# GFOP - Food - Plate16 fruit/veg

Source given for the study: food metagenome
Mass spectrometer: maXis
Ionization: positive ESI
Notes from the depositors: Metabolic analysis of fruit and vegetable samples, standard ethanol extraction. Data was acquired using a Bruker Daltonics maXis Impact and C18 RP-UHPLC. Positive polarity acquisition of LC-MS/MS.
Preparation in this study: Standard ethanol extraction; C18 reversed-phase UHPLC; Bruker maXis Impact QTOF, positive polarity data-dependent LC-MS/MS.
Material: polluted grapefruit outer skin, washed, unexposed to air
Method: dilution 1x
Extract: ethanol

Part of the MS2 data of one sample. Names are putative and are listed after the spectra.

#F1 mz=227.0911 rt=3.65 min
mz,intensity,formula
209.081,2,
181.086,8,C10H13O3+ loss of CH2O2
168.073,7,
167.070,100,C9H11O3+ loss of C2H4O2
155.070,7,C8H11O3+ loss of C3H4O2
153.092,2,
149.060,2,
139.075,7,C8H11O2+ loss of C3H4O3
138.065,3,
137.059,19,C8H9O2+ loss of C3H6O3
135.044,3,
125.059,1,
124.051,1,
109.064,12,C7H9O+
108.057,2,
94.042,2,
91.055,2,
#F2 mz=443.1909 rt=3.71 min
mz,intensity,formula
264.131,6,
263.128,29,C15H19O4+
246.120,7,
245.117,51,C15H17O3+
234.121,6,
233.117,51,C14H17O3+
227.105,17,C15H15O2+
217.122,20,C14H17O2+
216.109,10,
215.106,63,C14H15O2+
203.107,22,C13H15O2+
199.111,19,C14H15O+
189.126,6,C13H17O+
188.115,14,
187.112,88,C13H15O+
175.112,5,C12H15O+
174.100,4,
173.096,26,C12H13O+
172.088,5,
171.117,8,C13H15+
161.096,5,C11H13O+
159.117,13,C12H15+
159.081,7,C11H11O+
156.093,5,
151.075,5,C9H11O2+
147.080,5,C10H11O+
136.083,10,
135.080,100,C9H11O+
#F3 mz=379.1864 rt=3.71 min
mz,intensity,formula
361.176,31,C19H25N2O5+ loss of H2O
298.143,14,C18H20NO3+ loss of CH7NO3
230.126,15,
229.122,100,C15H17O2+
219.140,14,
214.098,10,
211.109,16,
205.123,11,C13H17O2+
202.131,15,
201.128,77,C14H17O+
187.110,50,
186.103,33,C13H14O+•
173.132,22,C13H17+
173.096,18,C12H13O+
172.088,12,C12H12O+•
163.076,30,C10H11O2+
159.117,22,C12H15+
159.080,11,C11H11O+
145.063,10,
135.080,53,C9H11O+
131.086,11,C10H11+
127.039,62,C6H7O3+
121.065,16,C8H9O+
109.028,21,C6H5O2+
107.084,13,C8H11+
103.039,28,C4H7O3+
99.045,22,C5H7O2+
85.029,14,C4H5O2+
#F4 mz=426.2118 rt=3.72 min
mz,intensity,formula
426.214,14,C21H32NO8+ (precursor)
409.204,23,
408.201,100,C21H30NO7+ loss of H2O
391.197,18,C21H29NO6+•
390.190,61,C21H28NO6+ loss of 2 H2O
372.181,16,C21H26NO5+ loss of 3 H2O
365.215,7,
364.211,26,C20H30NO5+ loss of CH2O3
363.200,7,
362.197,36,C20H28NO5+ loss of CH2O2 + H2O
347.204,10,
346.201,41,C20H28NO4+ loss of CH4O4
328.190,14,C20H26NO3+ loss of CH6O5
318.170,19,C18H24NO4+
306.171,6,
304.191,6,C18H26NO3+
274.180,15,C17H24NO2+
265.104,5,
247.132,6,C15H19O3+
233.179,9,
229.123,9,
219.137,6,
205.120,6,
201.130,10,
187.110,9,
163.072,5,
135.079,14,C9H11O+
107.086,4,C8H11+
#F5 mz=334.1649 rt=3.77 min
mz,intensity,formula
334.166,33,C18H24NO5+ (precursor)
230.125,14,
229.122,100,C15H17O2+
214.095,12,
211.112,13,C15H15O+
201.127,63,C14H17O+
196.089,12,C14H12O+•
188.115,11,
187.112,98,C13H15O+
186.104,61,C13H14O+•
183.117,16,C14H15+
173.133,26,C13H17+
173.096,23,C12H13O+
172.088,25,C12H12O+•
161.097,8,C11H13O+
159.116,32,C12H15+
159.081,15,C11H11O+
158.109,15,C12H14+•
149.095,8,C10H13O+
149.061,8,C9H9O2+
145.100,9,
145.065,10,C10H9O+
144.092,10,
143.085,12,C11H11+
131.086,13,C10H11+
121.064,8,C8H9O+
119.085,8,C9H11+
109.027,10,
#F6 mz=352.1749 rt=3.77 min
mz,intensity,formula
334.165,58,C18H24NO5+ loss of H2O
247.133,9,C15H19O3+
230.127,12,
229.122,100,C15H17O2+
219.138,12,C14H19O2+
214.098,9,
211.111,16,C15H15O+
202.131,13,
201.128,82,C14H17O+
188.114,10,
187.112,94,C13H15O+
186.104,39,C13H14O+•
183.116,13,C14H15+
173.133,34,C13H17+
173.096,26,C12H13O+
172.088,19,C12H12O+•
163.075,25,C10H11O2+
161.097,9,C11H13O+
159.116,36,C12H15+
159.080,18,C11H11O+
149.097,11,
145.101,12,C11H13+
145.063,10,
135.080,55,C9H11O+
131.086,12,C10H11+
121.064,21,C8H9O+
109.029,13,C6H5O2+
107.085,11,C8H11+
#F7 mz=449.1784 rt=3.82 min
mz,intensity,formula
449.179,31,C21H30NaO9+ (precursor)
428.261,2,
289.128,2,
288.129,19,
287.125,100,C15H20NaO4+
274.126,2,
185.042,1,
145.051,2,
130.087,1,
127.039,6,C6H7O3+
109.029,2,
#F8 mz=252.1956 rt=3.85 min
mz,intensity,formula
252.196,20,C15H26NO2+ (precursor)
250.179,11,
236.065,3,
206.189,2,
191.067,4,
163.028,3,
149.015,3,
148.078,3,
147.081,2,
145.015,3,
142.087,3,
137.133,5,
133.102,4,
133.051,2,
131.084,3,
128.071,6,C6H10NO2+
116.070,4,C5H10NO2+
115.058,4,
114.055,100,C5H8NO2+
100.075,2,
97.102,8,C7H13+
95.085,3,
93.069,3,
83.086,25,C6H11+
81.069,7,C6H9+
79.055,3,
69.073,5,
68.050,12,C4H6N+
#F9 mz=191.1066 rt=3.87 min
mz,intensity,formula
173.093,12,
158.072,26,C11H10O+•
157.065,8,C11H9O+ loss of CH6O
155.062,9,
153.070,5,
147.115,7,
146.107,6,
145.101,79,C11H13+ loss of CH2O2
145.066,6,
143.085,14,C11H11+ loss of CH4O2
131.085,20,C10H11+ loss of C2H4O2
130.077,100,C10H10+•
129.070,74,C10H9+ loss of C2H6O2
128.062,41,C10H8+•
121.102,5,C9H13+ loss of C3H2O2
119.086,15,C9H11+ loss of C3H4O2
117.070,33,C9H9+ loss of C3H6O2
116.061,12,C9H8+•
115.054,51,C9H7+ loss of C3H8O2
109.066,4,
107.083,8,
107.050,6,
105.070,100,C8H9+ loss of C4H6O2
105.046,13,
103.054,14,C8H7+ loss of C4H8O2
93.069,7,C7H9+ loss of C5H6O2
91.054,19,C7H7+
79.056,5,
#F10 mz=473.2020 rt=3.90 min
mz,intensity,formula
471.214,29,
427.194,11,C21H31O9+ loss of CH2O2
425.193,13,
225.149,13,C13H21O3+
209.151,7,
207.138,12,C13H19O2+
193.158,8,C13H21O+
189.128,7,C13H17O+
168.111,6,
167.106,35,C10H15O2+
161.060,12,C10H9O2+
151.111,8,C10H15O+
150.098,11,
149.095,100,C10H13O+
145.049,27,C6H9O4+
137.095,13,C9H13O+
135.118,13,C10H15+
133.102,17,C10H13+
127.039,71,C6H7O3+
121.102,13,
121.065,28,C8H9O+
119.088,7,
109.064,11,C7H9O+
109.030,7,
103.038,12,C4H7O3+
99.043,13,C5H7O2+
97.028,11,C5H5O2+
85.029,17,C4H5O2+
#F11 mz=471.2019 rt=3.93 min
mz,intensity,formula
427.206,12,
426.199,29,
425.197,91,C25H29O6+ loss of CH2O2
409.200,9,C25H29O5+ loss of CH2O3
407.183,11,
367.191,9,
339.195,8,C22H27O3+
225.090,7,
223.060,27,C11H11O5+
215.104,8,
213.090,10,C14H13O2+
205.051,14,
197.095,11,
187.074,12,
175.074,9,
162.060,7,
161.059,100,C10H9O2+
149.096,7,C10H13O+
149.060,11,C9H9O2+
145.051,22,
133.064,12,C9H9O+
127.039,60,C6H7O3+
109.028,8,C6H5O2+
103.039,11,C4H7O3+
97.029,8,C5H5O2+
95.049,10,C6H7O+
95.012,10,C5H3O2+
85.028,7,C4H5O2+
#F12 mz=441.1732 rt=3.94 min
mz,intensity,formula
441.174,100,C19H30NaO10+ (precursor)
426.246,6,
424.167,4,
423.161,17,C19H28NaO9+ loss of H2O
398.187,17,
397.183,88,C18H30NaO8+ loss of CO2
379.174,12,
355.173,24,C16H28NaO7+ loss of C3H2O3
337.167,4,
292.138,5,
289.053,16,C9H14NaO9+
287.036,13,C9H12NaO9+
274.129,22,
271.044,5,C11H11O8+
256.118,11,
243.049,5,
193.119,5,C10H18NaO2+
191.143,20,C13H19O+
137.095,6,C9H13O+
135.118,5,
133.101,10,C10H13+
130.086,13,
128.071,8,
127.039,16,C6H7O3+
121.101,4,C9H13+
109.027,4,C6H5O2+
107.085,5,C8H11+
70.065,5,
#F13 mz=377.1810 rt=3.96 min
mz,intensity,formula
253.069,3,
228.086,4,
201.165,1,
199.189,2,
198.185,17,
187.060,8,C8H11O5+
161.130,1,
154.049,2,
145.049,6,C6H9O4+
135.117,1,
128.042,7,
127.039,100,C6H7O3+
110.031,2,
109.028,29,C6H5O2+
103.039,39,C4H7O3+
100.046,1,
99.044,30,C5H7O2+
97.028,5,C5H5O2+
95.084,1,
93.073,1,
85.028,26,C4H5O2+
82.037,2,
81.071,3,
81.034,14,C5H5O+
69.033,3,
#F14 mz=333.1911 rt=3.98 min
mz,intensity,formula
172.141,1,
171.138,7,C10H19O2+
163.060,1,
154.130,5,
153.127,62,C10H17O+
149.062,1,
145.051,6,
136.121,10,
135.117,100,C10H15+
127.038,5,
109.100,2,
108.089,5,
107.085,53,C8H11+
105.069,1,
97.028,2,
96.090,1,
95.086,12,C7H11+
93.070,14,C7H9+
91.054,1,
85.029,7,C4H5O2+
81.070,1,
#F15 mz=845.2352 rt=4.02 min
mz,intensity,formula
843.255,2,
825.246,1,
681.205,2,
415.124,1,
379.093,3,
378.090,23,
377.087,100,C18H17O9+
376.112,5,
375.107,21,C19H19O8+
313.184,5,
312.180,29,
289.092,1,
271.081,4,
187.060,2,
179.069,1,
145.049,5,C6H9O4+
127.038,8,C6H7O3+
109.028,2,
#F16 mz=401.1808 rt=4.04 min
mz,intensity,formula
347.146,16,
261.148,42,C16H21O3+
243.139,26,
201.163,15,C15H21+
175.112,17,C12H15O+
165.126,18,C11H17O+
163.112,26,C11H15O+
159.116,23,C12H15+
159.030,20,C6H7O5+
157.101,20,C12H13+
153.128,36,C10H17O+
147.117,25,C11H15+
145.101,35,C11H13+
135.117,100,C10H15+
133.102,26,
127.038,53,C6H7O3+
123.117,25,C9H15+
123.080,13,C8H11O+
121.101,16,C9H13+
119.085,21,C9H11+
109.029,23,C6H5O2+
107.086,69,C8H11+
105.069,15,C8H9+
97.030,19,
95.085,21,C7H11+
93.070,47,C7H9+
85.029,25,C4H5O2+
81.071,16,
#F17 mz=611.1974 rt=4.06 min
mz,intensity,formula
464.126,2,
463.124,11,
413.124,2,C22H21O8+
369.097,2,C20H17O7+
345.096,2,C18H17O7+
305.092,2,
304.089,15,
303.086,82,C16H15O6+
302.074,16,
301.071,100,C16H13O6+
281.066,1,C13H13O7+
263.055,4,C13H11O6+
245.044,1,C13H9O5+
219.029,2,C11H7O5+
195.029,5,C9H7O5+
179.034,2,C9H7O4+
177.054,6,C10H9O3+
171.028,2,C7H7O5+
153.018,11,C7H5O4+
151.075,1,C9H11O2+
129.054,4,C6H9O3+
85.029,4,C4H5O2+
71.050,1,C4H7O+
#F18 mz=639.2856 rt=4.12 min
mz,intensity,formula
451.144,8,C18H27O13+
433.134,14,C18H25O12+
415.124,15,
307.102,20,C12H19O9+
290.096,4,
289.092,25,C12H17O8+
272.083,5,
271.081,36,C12H15O7+
261.149,4,
253.072,8,
247.081,6,C10H15O7+
229.071,8,C10H13O6+
205.071,20,C8H13O6+
187.060,21,C8H11O5+
169.050,5,C8H9O4+
163.060,22,C6H11O5+
153.127,7,C10H17O+
146.053,7,
145.049,85,C6H9O4+
135.117,15,C10H15+
128.041,7,
127.039,100,C6H7O3+
109.028,12,C6H5O2+
107.085,6,C8H11+
103.039,22,C4H7O3+
99.044,6,C5H7O2+
97.029,7,C5H5O2+
85.029,10,C4H5O2+
#F19 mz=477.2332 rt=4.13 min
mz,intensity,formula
307.103,5,C12H19O9+
289.090,5,
279.159,2,
271.080,6,
261.149,5,C16H21O3+
205.071,4,
187.060,7,C8H11O5+
169.049,2,
165.128,2,
163.112,2,
163.060,16,C6H11O5+
153.127,12,C10H17O+
146.053,7,
145.049,67,C6H9O4+
136.121,4,
135.117,28,C10H15+
128.042,8,
127.039,100,C6H7O3+
115.038,2,
109.028,10,C6H5O2+
107.085,14,C8H11+
104.042,3,
103.039,44,C4H7O3+
99.044,13,C5H7O2+
97.028,11,C5H5O2+
93.070,4,
85.028,13,C4H5O2+
81.034,2,
#F20 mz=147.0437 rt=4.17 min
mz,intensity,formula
147.046,7,
129.046,11,
119.086,4,
119.050,50,C8H7O+ loss of CO
115.053,5,
105.069,7,
92.056,9,
91.054,100,C7H7+ loss of C2O2
65.039,12,C5H5+ loss of C4H2O2
#F21 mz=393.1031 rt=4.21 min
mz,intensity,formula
263.181,3,
262.181,11,
253.066,4,
235.174,4,
231.048,8,
215.041,3,
213.039,5,C9H9O6+
194.117,3,
193.116,3,
193.047,4,
165.057,3,
159.028,3,
148.110,8,
145.049,14,C6H9O4+
137.060,4,
129.016,8,
128.040,5,
127.038,100,C6H7O3+
110.032,4,
109.028,31,C6H5O2+
107.087,3,
103.039,15,C4H7O3+
99.043,19,C5H7O2+
97.028,11,C5H5O2+
87.007,8,C3H3O3+
85.029,17,C4H5O2+
81.033,10,C5H5O+
69.033,3,
#F22 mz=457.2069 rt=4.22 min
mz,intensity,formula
455.186,27,
210.155,11,
209.153,100,C13H21O2+
193.159,15,C13H21O+
191.143,34,C13H19O+
189.130,5,
173.133,10,C13H17+
165.127,50,C11H17O+
163.146,5,
159.028,13,C6H7O5+
152.114,8,
151.111,67,C10H15O+
149.133,16,
149.096,9,C10H13O+
147.117,11,C11H15+
145.048,9,
137.132,6,C10H17+
137.097,21,C9H13O+
135.081,15,C9H11O+
133.101,16,C10H13+
129.017,6,C5H5O4+
127.039,26,C6H7O3+
123.080,5,C8H11O+
121.100,13,C9H13+
109.029,11,C6H5O2+
107.086,10,
105.019,6,C3H5O4+
99.042,6,

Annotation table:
F1 (227.0911): C11H15O5+; most likely C11H14O5 as [M+H]+. No structure assigned.
F2 (443.1909): C21H31O10+; most likely C21H30O10 as [M+H]+. No structure assigned.
Chance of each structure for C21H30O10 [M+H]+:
CC(C=CC1(O)C(C)=CC(=O)CC1(C)COC1OC(CO)C(O)C(O)C1O)=CC(=O)O 0.08
CC(C=CC1(O)C(COC2OC(CO)C(O)C(O)C2O)=CC(=O)CC1(C)C)=CC(=O)O 0.05
other 0.87
F3 (379.1864): C19H27N2O6+; most likely C19H26N2O6 as [M+H]+. No structure assigned. Confidence 0.91.
Chance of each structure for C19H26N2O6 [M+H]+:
CC(C=CC1(O)C(C)=CC(=O)CC1(C)C)=CC(=O)NC(CC(N)=O)C(=O)O 0.41
other 0.59
F4 (426.2118): C21H32NO8+; most likely C21H31NO8 as [M+H]+. No structure assigned. Confidence 0.70.
F5 (334.1649): Ion formula C18H24NO5+; adduct and structure open. Possibly an in-source product of F6.
F6 (352.1749): C18H26NO6+; most likely C18H25NO6 as [M+H]+. No structure assigned. Confidence 0.90.
Chance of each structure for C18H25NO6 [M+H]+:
CC(C=CC1(O)C(C)=CC(=O)CC1(C)C)=CC(=O)NC(CO)C(=O)O 0.40
other 0.60
F7 (449.1784): C21H30NaO9+; most likely C21H30O9 as [M+Na]+. No structure assigned.
F8 (252.1956): Ion formula C15H26NO2+; adduct and structure open.
F9 (191.1066): C12H15O2+; most likely C12H14O2 as [M+H]+. No structure assigned.
Chance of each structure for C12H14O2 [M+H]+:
3,3,4,7-tetramethyl-2-benzofuran-1-one, Cc1ccc(C)c2c1C(=O)OC2(C)C 0.07
3,3,5,7-tetramethyl-2-benzofuran-1-one, Cc1cc(C)c2c(c1)C(C)(C)OC2=O 0.07
Cc1ccc(C)c2c1CC(C)OC2=O (in silico) 0.06
other 0.80
F10 (473.2020): Ion formula C22H33O11+; adduct and structure open.
F11 (471.2019): [M+H]+ of C26H30O8: Limonin, CC1(C)OC2CC(=O)OCC23C1CC(=O)C1(C)C3CCC2(C)C(c3ccoc3)OC(=O)C3OC321, or an isomer much like it. Confidence 0.94.
Chance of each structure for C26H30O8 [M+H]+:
Limonin, CC1(C)OC2CC(=O)OCC23C1CC(=O)C1(C)C3CCC2(C)C(c3ccoc3)OC(=O)C3OC321 0.41
other 0.59
F12 (441.1732): C19H30NaO10+; most likely C19H30O10 as [M+Na]+. No structure assigned. Confidence 0.91.
F13 (377.1810): Ion formula C17H29O9+; adduct and structure open.
Chance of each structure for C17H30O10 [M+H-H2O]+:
CCCC(C)OC1OC(COC(=O)CC(C)(O)CC(=O)O)C(O)C(O)C1O 0.11
other 0.89
F14 (333.1911): C16H29O7+; most likely C16H28O7 as [M+H]+. No structure assigned.
F15 (845.2352): Ion formula C36H45O23+; adduct and structure open. Confidence 0.99.
F16 (401.1808): Ion formula C19H29O9+; adduct and structure open. Confidence 0.98.
F17 (611.1974): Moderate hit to Hesperidin, COc1ccc(C2CC(=O)c3c(O)cc(OC4OC(COC5OC(C)C(O)C(O)C5O)C(O)C(O)C4O)cc3O2)cc1O; C28H34O15 as [M+H]+. The formula is firmer than the structure. Alternative with the same formula: Neohesperidin (COc1ccc(C2CC(=O)c3c(O)cc(OC4OC(CO)C(O)C(O)C4OC4OC(C)C(O)C(O)C4O)cc3O2)cc1O).
F18 (639.2856): C28H47O16+; most likely C28H46O16 as [M+H]+. No structure assigned. Class: Saccharolipids.
F19 (477.2332): C22H37O11+; most likely C22H36O11 as [M+H]+. No structure assigned.
F20 (147.0437): Ion formula C9H7O2+; adduct and structure open. May be an in-source fragment. Confidence 0.95.
F21 (393.1031): Ion formula C15H21O12+; adduct and structure open.
F22 (457.2069): C22H33O10+; most likely C22H32O10 as [M+H]+. No structure assigned. Confidence 0.94.
Chance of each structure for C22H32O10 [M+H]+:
CC1=CC(=O)CC(C)(C)C1C=CC(C)OC1OC(COC(=O)CC(=O)O)C(O)C(O)C1O (in silico) 0.15
other 0.85
